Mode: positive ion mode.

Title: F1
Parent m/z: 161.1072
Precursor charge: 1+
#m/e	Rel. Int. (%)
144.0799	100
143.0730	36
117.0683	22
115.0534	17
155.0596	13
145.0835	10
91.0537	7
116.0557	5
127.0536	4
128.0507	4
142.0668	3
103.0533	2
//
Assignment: Ion formula C10H13N2+; adduct and structure open. Observed at 2.3 min.
Fragment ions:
  91.0537 C7H7+ (C3H6N2 lost)
  115.0534 C9H7+ (CH6N2 lost)
  143.0730 C10H9N+•
  144.0799 C10H10N+ (NH3 lost)

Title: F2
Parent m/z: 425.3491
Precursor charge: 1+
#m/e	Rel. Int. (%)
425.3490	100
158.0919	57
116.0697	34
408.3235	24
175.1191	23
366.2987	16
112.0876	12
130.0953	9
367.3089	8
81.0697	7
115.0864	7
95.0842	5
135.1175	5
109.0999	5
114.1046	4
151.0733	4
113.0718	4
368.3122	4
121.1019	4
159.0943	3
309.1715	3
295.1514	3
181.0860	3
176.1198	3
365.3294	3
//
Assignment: C23H45N4O3+; most likely C23H44N4O3 as [M+H]+. No structure assigned. Observed at 6.5 min.
Fragment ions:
  81.0697 C6H9+
  109.0999 C8H13+
  115.0864 C5H11N2O+
  116.0697 C5H10NO2+
  121.1019 C9H13+
  158.0919 C6H12N3O2+
  175.1191 C6H15N4O2+
  181.0860 C10H13O3+
  366.2987 C22H40NO3+ (CH5N3 lost)
  425.3490 precursor

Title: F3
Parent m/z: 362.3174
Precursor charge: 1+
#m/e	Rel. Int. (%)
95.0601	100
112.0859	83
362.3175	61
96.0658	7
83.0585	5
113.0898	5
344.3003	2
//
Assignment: C22H40N3O+; most likely C22H39N3O as [M+H]+. No structure assigned. Observed at 6.6 min.
Fragment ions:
  95.0601 C5H7N2+
  112.0859 C5H10N3+
  362.3175 precursor

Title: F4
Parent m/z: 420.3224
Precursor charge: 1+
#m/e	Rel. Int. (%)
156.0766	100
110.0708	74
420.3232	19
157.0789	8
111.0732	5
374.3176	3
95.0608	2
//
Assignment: Ion formula C24H42N3O3+; adduct and structure open. Observed at 6.7 min.
Fragment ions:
  110.0708 C5H8N3+
  156.0766 C6H10N3O2+
  420.3232 precursor

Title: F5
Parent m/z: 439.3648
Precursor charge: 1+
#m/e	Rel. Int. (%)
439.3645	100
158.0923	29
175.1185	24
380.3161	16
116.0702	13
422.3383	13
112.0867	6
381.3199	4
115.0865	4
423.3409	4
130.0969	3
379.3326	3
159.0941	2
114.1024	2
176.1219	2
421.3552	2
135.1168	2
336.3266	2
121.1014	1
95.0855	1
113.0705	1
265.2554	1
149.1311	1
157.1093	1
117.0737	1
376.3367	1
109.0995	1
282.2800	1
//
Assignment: Ion formula C24H47N4O3+; adduct and structure open. Class: Carboxylic acids and derivatives. Observed at 6.7 min.
Fragment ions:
  112.0867 C5H10N3+
  114.1024 C5H12N3+
  115.0865 C5H11N2O+
  116.0702 C5H10NO2+
  130.0969 C5H12N3O+
  135.1168 C10H15+
  158.0923 C6H12N3O2+
  175.1185 C6H15N4O2+
  336.3266 C22H42NO+
  379.3326 C23H43N2O2+ (CH4N2O lost)
  380.3161 C23H42NO3+ (CH5N3 lost)
  422.3383 C24H44N3O3+ (NH3 lost)
  439.3645 precursor

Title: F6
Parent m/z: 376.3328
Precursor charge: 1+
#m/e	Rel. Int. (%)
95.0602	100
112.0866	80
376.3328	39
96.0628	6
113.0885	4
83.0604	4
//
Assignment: C23H42N3O+; most likely C23H41N3O as [M+H]+. No structure assigned. Observed at 6.8 min.
Fragment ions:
  95.0602 C5H7N2+
  112.0866 C5H10N3+
  376.3328 precursor

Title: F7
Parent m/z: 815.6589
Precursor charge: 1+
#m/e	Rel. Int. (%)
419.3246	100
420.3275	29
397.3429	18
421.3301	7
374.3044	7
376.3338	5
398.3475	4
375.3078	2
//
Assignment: C46H88N4NaO6+; most likely C23H44N2O3 as [2M+Na]+. No structure assigned. Another ion of the same compound would help confirm this. Observed at 6.9 min.
Fragment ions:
  374.3044 C24H40NO2+

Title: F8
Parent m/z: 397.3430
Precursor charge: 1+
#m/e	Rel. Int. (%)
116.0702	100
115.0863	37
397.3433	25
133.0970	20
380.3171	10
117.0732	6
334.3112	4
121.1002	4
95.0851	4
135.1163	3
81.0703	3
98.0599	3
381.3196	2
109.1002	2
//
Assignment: Ion formula C23H45N2O3+; adduct and structure open. Class: Carboxylic acids and derivatives. Possibly an in-source product of F7. Observed at 6.9 min.
Fragment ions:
  115.0863 C5H11N2O+
  116.0702 C5H10NO2+
  121.1002 C9H13+
  133.0970 C5H13N2O2+
  334.3112 C22H40NO+ (CH5NO2 lost)
  397.3433 precursor

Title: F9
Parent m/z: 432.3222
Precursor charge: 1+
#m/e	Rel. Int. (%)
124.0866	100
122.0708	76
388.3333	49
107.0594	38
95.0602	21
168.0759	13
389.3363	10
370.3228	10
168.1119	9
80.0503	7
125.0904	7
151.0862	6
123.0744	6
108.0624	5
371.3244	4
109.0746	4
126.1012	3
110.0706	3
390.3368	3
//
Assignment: C25H42N3O3+; most likely C25H41N3O3 as [M+H]+. No structure assigned. Observed at 6.9 min.
Fragment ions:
  95.0602 C5H7N2+
  107.0594 C6H7N2+
  122.0708 C6H8N3+
  124.0866 C6H10N3+
  151.0862 C8H11N2O+
  168.0759 C7H10N3O2+
  168.1119 C8H14N3O+
  388.3333 C24H42N3O+ (CO2 lost)

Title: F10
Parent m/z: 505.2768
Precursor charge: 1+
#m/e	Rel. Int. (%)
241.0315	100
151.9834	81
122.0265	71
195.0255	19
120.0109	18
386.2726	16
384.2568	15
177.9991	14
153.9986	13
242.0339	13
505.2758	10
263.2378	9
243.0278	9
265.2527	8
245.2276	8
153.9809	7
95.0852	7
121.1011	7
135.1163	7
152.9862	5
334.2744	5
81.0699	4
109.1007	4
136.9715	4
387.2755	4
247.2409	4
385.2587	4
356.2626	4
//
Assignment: C24H45N2O5S2+; most likely C24H44N2O5S2 as [M+H]+. No structure assigned. Class: Carboxylic acids and derivatives. Observed at 7.1 min.
Fragment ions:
  81.0699 C6H9+
  95.0852 C7H11+
  109.1007 C8H13+
  120.0109 C3H6NO2S+
  121.1011 C9H13+
  122.0265 C3H8NO2S+
  135.1163 C10H15+
  136.9715 C3H5O2S2+
  151.9834 C3H6NO2S2+
  153.9809 C2H4NO5S+
  153.9986 C3H8NO2S2+
  177.9991 C5H8NO2S2+
  265.2527 C18H33O+
  334.2744 C21H36NO2+
  384.2568 C21H38NO3S+
  386.2726 C21H40NO3S+
  505.2758 precursor

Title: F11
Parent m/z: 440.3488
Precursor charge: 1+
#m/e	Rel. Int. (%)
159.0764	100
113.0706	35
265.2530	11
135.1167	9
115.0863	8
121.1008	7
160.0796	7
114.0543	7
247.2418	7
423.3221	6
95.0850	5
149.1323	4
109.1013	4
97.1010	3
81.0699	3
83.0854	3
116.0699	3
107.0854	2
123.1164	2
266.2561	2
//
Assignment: [M+H]+ of FA 18:1 amide of citrulline, C24H45N3O4; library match, given at the level the spectrum supports. Observed at 7.6 min.
Fragment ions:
  81.0699 C6H9+
  83.0854 C6H11+
  95.0850 C7H11+
  97.1010 C7H13+
  107.0854 C8H11+
  109.1013 C8H13+
  113.0706 C5H9N2O+
  114.0543 C5H8NO2+
  115.0863 C5H11N2O+
  116.0699 C5H10NO2+
  121.1008 C9H13+
  123.1164 C9H15+
  135.1167 C10H15+
  149.1323 C11H17+
  159.0764 C6H11N2O3+
  247.2418 C18H31+
  265.2530 C18H33O+
  423.3221 C24H43N2O4+ (NH3 lost)

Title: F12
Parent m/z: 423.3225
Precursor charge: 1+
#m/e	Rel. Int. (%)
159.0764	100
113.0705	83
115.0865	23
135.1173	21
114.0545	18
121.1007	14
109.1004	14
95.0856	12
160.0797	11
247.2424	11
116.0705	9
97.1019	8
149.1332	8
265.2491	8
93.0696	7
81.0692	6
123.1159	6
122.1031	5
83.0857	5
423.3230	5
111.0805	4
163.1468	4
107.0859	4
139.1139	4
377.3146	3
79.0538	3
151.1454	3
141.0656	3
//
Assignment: Ion formula C24H43N2O4+; adduct and structure open. Observed at 7.7 min.
Fragment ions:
  81.0692 C6H9+
  83.0857 C6H11+
  93.0696 C7H9+
  95.0856 C7H11+
  97.1019 C7H13+
  107.0859 C8H11+
  109.1004 C8H13+
  111.0805 C7H11O+
  113.0705 C5H9N2O+
  114.0545 C5H8NO2+
  115.0865 C5H11N2O+
  116.0705 C5H10NO2+
  121.1007 C9H13+
  123.1159 C9H15+
  135.1173 C10H15+
  159.0764 C6H11N2O3+
  163.1468 C12H19+
  247.2424 C18H31+
  423.3230 precursor

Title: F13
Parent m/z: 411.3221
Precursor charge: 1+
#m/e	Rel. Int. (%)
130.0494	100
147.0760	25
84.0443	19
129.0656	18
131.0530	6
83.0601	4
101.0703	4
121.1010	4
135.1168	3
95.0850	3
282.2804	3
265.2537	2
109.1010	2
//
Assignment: Ion formula C23H43N2O4+; adduct and structure open. Observed at 7.7 min.
Fragment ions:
  83.0601 C4H7N2+
  84.0443 C4H6NO+
  101.0703 C4H9N2O+
  129.0656 C5H9N2O2+
  130.0494 C5H8NO3+
  147.0760 C5H11N2O3+

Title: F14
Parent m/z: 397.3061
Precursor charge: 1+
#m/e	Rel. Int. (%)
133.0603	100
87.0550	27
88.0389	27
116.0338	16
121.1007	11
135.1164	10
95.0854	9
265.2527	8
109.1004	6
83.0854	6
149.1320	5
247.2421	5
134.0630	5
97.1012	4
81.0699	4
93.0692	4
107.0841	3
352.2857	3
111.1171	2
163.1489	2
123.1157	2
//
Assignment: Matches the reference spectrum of FA 18:1 amide of asparagine: C22H40N2O4, ion [M+H]+. Observed at 7.7 min.
Fragment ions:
  81.0699 C6H9+
  83.0854 C6H11+
  87.0550 C3H7N2O+
  88.0389 C3H6NO2+
  93.0692 C7H9+
  95.0854 C7H11+
  97.1012 C7H13+
  109.1004 C8H13+
  111.1171 C8H15+
  116.0338 C4H6NO3+
  121.1007 C9H13+
  123.1157 C9H15+
  133.0603 C4H9N2O3+
  135.1164 C10H15+
  149.1320 C11H17+
  247.2421 C18H31+
  265.2527 C18H33O+

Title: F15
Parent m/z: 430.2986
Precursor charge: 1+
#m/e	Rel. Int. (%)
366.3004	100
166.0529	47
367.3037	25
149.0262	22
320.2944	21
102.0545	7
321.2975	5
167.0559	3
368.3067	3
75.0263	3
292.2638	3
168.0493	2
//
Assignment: Ion formula C23H44NO4S+; adduct and structure open. Observed at 7.8 min.
Fragment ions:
  102.0545 C4H8NO2+
  149.0262 C5H9O3S+
  166.0529 C5H12NO3S+
  320.2944 C21H38NO+
  366.3004 C22H40NO3+ (CH4OS lost)

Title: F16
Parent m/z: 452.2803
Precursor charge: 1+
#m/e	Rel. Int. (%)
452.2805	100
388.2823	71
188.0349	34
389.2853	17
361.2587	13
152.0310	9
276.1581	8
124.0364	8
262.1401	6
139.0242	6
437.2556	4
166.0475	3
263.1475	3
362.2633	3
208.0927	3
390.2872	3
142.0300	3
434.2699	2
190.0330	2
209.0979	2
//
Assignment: C23H43NNaO4S+; most likely C23H43NO4S as [M+Na]+. No structure assigned. Class: Carboxylic acids and derivatives. Observed at 7.8 min.
Fragment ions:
  124.0364 C4H7NNaO2+
  152.0310 C5H7NNaO3+
  166.0475 C6H9NNaO3+
  188.0349 C5H11NNaO3S+
  262.1401 C13H21NNaO3+
  388.2823 C22H39NNaO3+ (CH4OS lost)
  452.2805 precursor

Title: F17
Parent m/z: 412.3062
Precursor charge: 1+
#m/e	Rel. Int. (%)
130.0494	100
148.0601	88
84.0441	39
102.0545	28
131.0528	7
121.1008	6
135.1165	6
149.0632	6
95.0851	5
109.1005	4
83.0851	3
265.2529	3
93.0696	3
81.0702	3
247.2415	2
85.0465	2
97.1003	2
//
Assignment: Ion formula C23H42NO5+; adduct and structure open. Observed at 7.9 min.
Fragment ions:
  84.0441 C4H6NO+
  95.0851 C7H11+
  102.0545 C4H8NO2+
  121.1008 C9H13+
  130.0494 C5H8NO3+
  135.1165 C10H15+
  148.0601 C5H10NO4+

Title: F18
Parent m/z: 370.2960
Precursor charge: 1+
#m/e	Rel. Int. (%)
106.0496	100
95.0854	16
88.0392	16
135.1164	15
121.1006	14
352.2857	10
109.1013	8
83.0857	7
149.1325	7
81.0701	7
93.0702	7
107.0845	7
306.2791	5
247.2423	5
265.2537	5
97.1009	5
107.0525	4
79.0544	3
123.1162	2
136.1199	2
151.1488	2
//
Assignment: Ion formula C21H40NO4+; adduct and structure open. Observed at 7.9 min.
Fragment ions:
  81.0701 C6H9+
  83.0857 C6H11+
  88.0392 C3H6NO2+
  93.0702 C7H9+
  95.0854 C7H11+
  97.1009 C7H13+
  106.0496 C3H8NO3+
  107.0845 C8H11+
  109.1013 C8H13+
  121.1006 C9H13+
  135.1164 C10H15+
  149.1325 C11H17+
  247.2423 C18H31+
  306.2791 C20H36NO+ (CH2O2 + H2O lost)

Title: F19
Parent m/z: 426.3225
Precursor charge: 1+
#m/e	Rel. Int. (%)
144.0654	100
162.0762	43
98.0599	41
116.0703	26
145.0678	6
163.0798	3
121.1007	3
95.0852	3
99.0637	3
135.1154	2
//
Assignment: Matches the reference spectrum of FA 18:1 amide of aminoadipate: C24H43NO5, ion [M+H]+. Observed at 8.0 min.
Fragment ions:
  95.0852 C7H11+
  98.0599 C5H8NO+
  116.0703 C5H10NO2+
  121.1007 C9H13+
  144.0654 C6H10NO3+
  162.0762 C6H12NO4+

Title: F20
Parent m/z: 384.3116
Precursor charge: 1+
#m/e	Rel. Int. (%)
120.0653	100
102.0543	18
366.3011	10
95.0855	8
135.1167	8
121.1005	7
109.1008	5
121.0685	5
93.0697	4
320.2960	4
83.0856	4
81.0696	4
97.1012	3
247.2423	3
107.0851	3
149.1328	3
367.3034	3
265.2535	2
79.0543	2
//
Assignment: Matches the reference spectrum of FA 18:1 amide of threonine: C22H41NO4, ion [M+H]+. Observed at 8.0 min.
Fragment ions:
  79.0543 C6H7+
  81.0696 C6H9+
  83.0856 C6H11+
  93.0697 C7H9+
  95.0855 C7H11+
  97.1012 C7H13+
  102.0543 C4H8NO2+
  107.0851 C8H11+
  109.1008 C8H13+
  120.0653 C4H10NO3+
  121.1005 C9H13+
  135.1167 C10H15+
  149.1328 C11H17+
  247.2423 C18H31+
  366.3011 C22H40NO3+ (H2O lost)

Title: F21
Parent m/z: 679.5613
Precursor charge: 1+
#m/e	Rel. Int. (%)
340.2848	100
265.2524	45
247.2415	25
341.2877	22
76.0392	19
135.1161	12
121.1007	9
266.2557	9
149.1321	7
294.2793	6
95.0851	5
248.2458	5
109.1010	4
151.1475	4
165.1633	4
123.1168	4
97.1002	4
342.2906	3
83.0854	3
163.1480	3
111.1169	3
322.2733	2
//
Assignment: Ion formula C40H75N2O6+; adduct and structure open. Class: Carboxylic acids and derivatives. Observed at 8.3 min.
Fragment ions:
  76.0392 C2H6NO2+
  95.0851 C7H11+
  109.1010 C8H13+
  121.1007 C9H13+
  135.1161 C10H15+
  149.1321 C11H17+
  247.2415 C18H31+
  265.2524 C18H33O+
  294.2793 C19H36NO+
  340.2848 C20H38NO3+

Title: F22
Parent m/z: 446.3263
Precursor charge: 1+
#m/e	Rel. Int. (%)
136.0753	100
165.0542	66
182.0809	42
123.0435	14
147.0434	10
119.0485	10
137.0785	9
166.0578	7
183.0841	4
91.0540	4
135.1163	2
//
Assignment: Ion formula C27H44NO4+; adduct and structure open. Observed at 8.3 min.
Fragment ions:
  119.0485 C8H7O+
  123.0435 C7H7O2+
  136.0753 C8H10NO+
  147.0434 C9H7O2+
  165.0542 C9H9O3+
  182.0809 C9H12NO3+

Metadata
MS platform: maXis
Method: LC-MS/MS positive mode, maXis Q-ToF
Run type: standard
Material: synthetic N-acyl amide mixture from C18:1 fatty acid
Data set: Synthetic mixtures of acyl amides
Repository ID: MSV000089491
